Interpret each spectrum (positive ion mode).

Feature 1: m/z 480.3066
478.3173; 15 | 426.2172; 10 | 416.2710; 10 | 411.3137; 11 | 381.3092; 13
377.6567; 9 | 357.2144; 15 | 353.0736; 10 | 343.2681; 10 | 340.2890; 40
339.2888; 100 "C21H39O3+" | 321.2303; 10 | 308.2962; 30 "C20H38NO+" | 299.1984; 14 "C13H32O5P+" | 289.2225; 9
267.2084; 10 "C13H32O3P+" | 265.2488; 10 | 229.1325; 10 | 221.1113; 10 | 219.1376; 10 "C14H19O2+"
217.1917; 14 | 205.1211; 23 | 198.0751; 10 "C9H12NO4+" | 189.1582; 12 | 170.0932; 9 "C5H17NO3P+"
169.1122; 9 | 166.0946; 23 | 165.0909; 96 "C10H13O2+" | 164.0811; 15 | 149.1006; 14
137.0945; 16 | 135.1196; 15 | 124.0187; 10 | 123.0945; 11 | 110.1116; 11
87.9545; 12
Result: lysophosphatidylethanolamine; LPE 18:1; C23H46NO7P; [M+H]+. Observed at 558 s.

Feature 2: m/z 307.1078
307.1067; 32 "C18H15N2O3+ precursor" | 263.1106; 5 | 262.1054; 27 | 261.1027; 100 "C17H13N2O+ loss of CH2O2" | 233.1103; 4
188.0690; 4 | 167.0610; 3 | 166.0848; 4 | 164.0713; 4 | 146.0597; 4
142.0651; 7 "C10H8N+" | 136.0767; 3
Result: Ion C18H15N2O3+, likely [M+H]+ of C18H14N2O3; structure open. (p = 0.91). Observed at 251 s.

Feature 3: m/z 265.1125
263.1480; 4 | 252.0446; 4 | 246.1561; 4 | 220.0957; 4 | 204.0134; 5
200.1318; 6 | 189.1094; 4 | 189.0568; 4 | 167.0763; 5 | 165.1025; 10 "C9H13N2O+"
161.9974; 4 | 152.0516; 5 | 150.0885; 6 | 150.0666; 4 "C7H8N3O+" | 149.0848; 13 "C4H13N4S+"
148.9146; 5 | 146.0430; 6 | 145.0660; 4 | 145.0459; 5 | 144.0480; 37 "C6H10NOS+"
128.0368; 4 | 126.0402; 8 | 123.0908; 5 "C7H11N2+" | 123.0748; 9 | 122.0716; 100 "C6H8N3+"
121.1024; 4 "C9H13+" | 120.0823; 9 | 113.0304; 5 | 111.0146; 4 | 110.0724; 6
109.0879; 4 | 109.0277; 4 | 107.0554; 5 | 102.0550; 4 | 100.0777; 4
93.0529; 5
Result: The ion is C12H17N4OS+. (p = 0.95). Observed at 48 s.

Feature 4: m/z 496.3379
464.2401; 5 | 431.1882; 6 | 422.2207; 6 | 405.2963; 5 | 375.9699; 5
364.2988; 7 "C19H43NO3P+" | 350.2216; 5 | 301.2127; 5 | 294.3150; 6 "C20H40N+" | 291.1871; 7
269.1904; 6 "C19H25O+" | 248.9171; 6 | 248.1525; 7 | 235.1723; 5 | 232.1491; 6
231.1809; 5 | 229.1213; 8 | 224.0230; 5 | 222.0459; 5 | 213.1254; 5 "C8H22O4P+"
212.0170; 5 | 189.1473; 6 | 184.0728; 100 "C5H15NO4P+" | 173.0559; 5 | 165.0899; 12
161.1267; 5 | 149.0948; 8 | 148.1198; 6 | 147.1151; 5 | 140.0653; 6
135.0786; 5 | 133.1006; 7 "C10H13+" | 109.0997; 5 | 107.0955; 6 | 107.0811; 6
97.0651; 5 "C6H9O+"
Result: The ion is C24H51NO7P+. Class: Glycerophospholipids. (p = 0.98). Observed at 540 s.

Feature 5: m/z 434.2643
434.2652; 88 "C23H36N3O5+ precursor" | 390.2928; 6 | 388.2626; 15 "C22H34N3O3+ loss of CH2O2" | 321.1825; 15 "C17H25N2O4+" | 310.1812; 24 "C20H24NO2+"
309.1810; 100 "C16H25N2O4+" | 308.1747; 9 | 307.1679; 6 | 303.1717; 13 "C17H23N2O3+" | 292.1713; 12
291.1708; 60 "C16H23N2O3+" | 275.1713; 7 | 273.1553; 7 | 265.1839; 9 | 264.1781; 14
263.1755; 50 "C15H23N2O2+" | 249.1602; 14 "C14H21N2O2+" | 245.1636; 9 "C15H21N2O+" | 233.1634; 6 | 208.0517; 6
196.1067; 11 | 195.1114; 18 | 194.1045; 70 "C10H14N2O2+•" | 193.0995; 12 | 180.1015; 16 "C10H14NO2+"
178.0829; 7 "C5H12N3O4+" | 176.0924; 11 "C7H14NO4+" | 169.1054; 13 | 168.1017; 57 "C9H14NO2+" | 166.0865; 11 "C9H12NO2+"
162.0931; 5 | 150.0913; 11 "C9H12NO+" | 136.0765; 7 "C8H10NO+" | 134.0913; 8 | 126.0918; 12 "C7H12NO+"
108.0802; 15 "C7H10N+"
Result: The ion is C23H36N3O5+. (p = 0.94). Observed at 310 s.

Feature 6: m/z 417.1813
311.1398; 4 "C18H19N2O3+" | 296.1201; 4 | 295.1165; 13 | 294.1115; 46 "C18H16NO3+" | 248.1076; 4 "C17H14NO+"
236.1067; 8 "C16H14NO+" | 235.0943; 3 | 234.0922; 16 "C16H12NO+" | 205.0971; 4 | 200.0715; 4 "C12H10NO2+"
189.0738; 14 | 188.0711; 100 "C11H10NO2+" | 170.0620; 3 | 147.0649; 4 | 146.0600; 22 "C9H8NO+"
144.0810; 5 "C10H10N+" | 130.0662; 40 "C9H8N+" | 118.0662; 4 "C8H8N+" | 108.0536; 5 | 107.0503; 70 "C7H7O+"
Result: Ion C25H25N2O4+, likely [M+H]+ of C25H24N2O4; structure open. (p = 0.99). Observed at 300 s.

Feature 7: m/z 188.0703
178.9898; 7 | 170.0629; 5 | 162.0550; 56 "C9H8NO2+ loss of C2H2" | 156.0768; 6 | 155.0751; 5
154.0422; 5 | 146.0591; 14 | 145.9244; 5 | 145.1283; 4 | 145.0440; 15
144.0759; 7 | 144.0451; 100 "C9H6NO+ loss of C2H4O" | 143.0734; 14 "C10H9N+•" | 142.9716; 5 | 142.8410; 6
142.0671; 15 | 134.9125; 5 | 134.0826; 4 | 131.9811; 5 | 130.0124; 5
129.8969; 5 | 123.0923; 4 | 120.9843; 4 | 120.0830; 8 | 119.0740; 8
118.9434; 5 | 118.0657; 34 "C8H8N+ loss of C3H2O2" | 117.0581; 14 "C8H7N+•" | 117.0379; 6 | 116.0504; 22 "C8H6N+ loss of C3H4O2"
115.0560; 18 | 109.0692; 4 | 109.0505; 4 | 97.9702; 6 | 79.9987; 5
49.0396; 5
Result: The ion is C11H10NO2+. Class: Indoles and derivatives. (p = 0.96). Observed at 55 s.

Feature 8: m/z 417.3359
415.2766; 15 | 358.2795; 10 | 357.2799; 19 "C24H37O2+ loss of C3H8O" | 331.2213; 8 | 287.0806; 14
277.0932; 16 | 273.2243; 9 | 271.2153; 9 | 259.0866; 12 | 251.1823; 9
247.1678; 8 "C16H23O2+" | 231.1781; 8 | 217.1886; 7 | 215.1807; 12 "C16H23+" | 201.1628; 13 "C15H21+"
187.1489; 9 "C14H19+" | 177.1011; 9 | 163.1471; 12 | 161.1316; 28 "C12H17+" | 160.1191; 10
159.1183; 11 | 147.1183; 13 | 145.1003; 9 "C11H13+" | 136.0859; 11 | 135.1206; 11
135.0826; 29 | 133.1018; 19 "C10H13+" | 131.0865; 8 "C10H11+" | 125.0961; 10 "C8H13O+" | 120.0881; 17
119.0862; 100 "C9H11+" | 109.1015; 8 "C8H13+" | 107.0868; 28 "C8H11+" | 105.0689; 8 "C8H9+" | 99.0467; 8
91.0552; 9 "C7H7+"
Result: The ion is C27H45O3+. Class: Steroids and steroid derivatives. (p = 0.99). Observed at 465 s.
Ranked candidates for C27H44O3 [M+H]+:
  Calcitriol, C=C1C(=CC=C2CCCC3(C)C2CCC3C(C)CCCC(C)(C)O)CC(O)CC1O (30%)
  CC(=O)C=CCCC(C)C1CCC2C3C(O)CC4CC(O)CCC4(C)C3CCC12C (5%)
  none of these (65%)

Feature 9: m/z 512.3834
371.3567; 8 | 370.3540; 17 | 369.3499; 34 "C27H45+" | 342.3076; 9 | 341.3033; 15
339.1981; 5 | 313.2964; 8 | 285.1700; 5 | 243.2110; 6 "C18H27+" | 229.1895; 5
219.2066; 7 | 217.1940; 8 "C16H25+" | 215.1779; 15 | 205.1924; 6 | 189.1609; 9
175.1477; 13 "C13H19+" | 165.1623; 8 | 163.1481; 9 "C12H19+" | 161.1319; 11 "C12H17+" | 159.1094; 6
151.0751; 5 | 150.1351; 10 | 149.1316; 12 "C11H17+" | 147.1158; 24 | 143.0290; 9
142.0267; 100 | 136.1293; 8 | 135.1173; 5 "C10H15+" | 133.1024; 8 "C10H13+" | 123.1179; 5 "C9H15+"
121.1005; 11 "C9H13+" | 119.0850; 13 "C9H11+" | 109.1026; 10 | 107.0865; 12 "C8H11+" | 98.9869; 5
95.0844; 9
Result: Ion formula probably C29H55NO4P+. (p = 0.57). Observed at 676 s.

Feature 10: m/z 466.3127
413.2872; 36 | 412.2841; 100 "C26H38NO3+ loss of 3 H2O" | 343.1248; 10 | 338.2540; 26 | 337.2487; 76
320.2467; 17 | 319.2409; 46 "C24H31+" | 306.2112; 9 | 304.1967; 9 | 295.2371; 12
293.2217; 10 | 269.1878; 9 | 241.1922; 12 | 229.1598; 11 "C16H21O+" | 228.1482; 14
227.1788; 14 "C17H23+" | 227.1425; 40 "C16H19O+" | 225.1638; 20 "C17H21+" | 213.1644; 13 "C16H21+" | 211.1462; 21
209.1326; 25 "C16H17+" | 199.1446; 18 | 195.1133; 12 | 189.1267; 21 | 187.1440; 13
184.1225; 10 | 173.1320; 14 "C13H17+" | 172.0978; 9 | 161.1340; 13 | 158.0802; 27 "C7H12NO3+"
157.0983; 19 | 145.1025; 14 "C11H13+" | 131.0846; 14 "C10H11+" | 120.0849; 10 | 108.0827; 9
107.0879; 13
Result: C26H43NO6, [M+H]+: glycocholic acid or an isomer (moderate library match). CC(CCC(=O)NCC(=O)O)C1CCC2C3C(O)CC4CC(O)CCC4(C)C3CC(O)C12C. Compound class: Lipids and lipid-like molecules > Steroids and steroid derivatives. Observed at 384 s.

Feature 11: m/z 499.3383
499.3378; 100 "C29H48NaO5+ precursor" | 497.3479; 4 | 483.3362; 2 | 483.2881; 2 | 482.3274; 11
481.3293; 27 "C29H46NaO4+ loss of H2O" | 480.3223; 4 | 454.3312; 2 | 360.1610; 2 | 359.2110; 3
358.2246; 2 | 353.3617; 2 | 352.3386; 2 | 344.6722; 2 | 336.2567; 9
335.2553; 30 "C19H36NaO3+" | 334.2422; 2 | 327.2846; 2 | 325.2720; 3 | 324.3161; 2
324.2481; 1 | 317.2444; 6 "C19H34NaO2+" | 291.2339; 1 "C19H31O2+" | 261.1799; 2 | 241.1485; 2
200.1341; 2 | 187.0723; 4 "C10H12NaO2+" | 165.0917; 3 "C10H13O2+" | 165.0247; 2 | 163.1532; 2
155.1148; 2 | 155.0059; 2 | 151.1474; 2 "C11H19+" | 149.9304; 2 | 143.0882; 2
108.0896; 2
Result: Ion C29H48NaO5+, likely [M+Na]+ of C29H48O5; structure open. Class: Prenol lipids. (p = 0.94). Observed at 619 s.
Ranked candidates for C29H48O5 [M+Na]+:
  CC1=C(C)C(=O)C(CCC(C)(O)CCCC(C)CCCC(C)CCCC(C)C(=O)O)=C(C)C1=O (20%)
  Cc1c(C)c2c(c(C)c1O)CCC(C)(CCCC(C)CCCC(C)(O)CCCC(C)C(=O)O)O2 (in silico) (14%)
  none of these (66%)

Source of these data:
Organism or sample type: Homo sapiens
Instrument: maXis
Study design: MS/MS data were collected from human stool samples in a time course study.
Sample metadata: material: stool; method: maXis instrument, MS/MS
Data set: Human Stool Study from Human Stool
Accession: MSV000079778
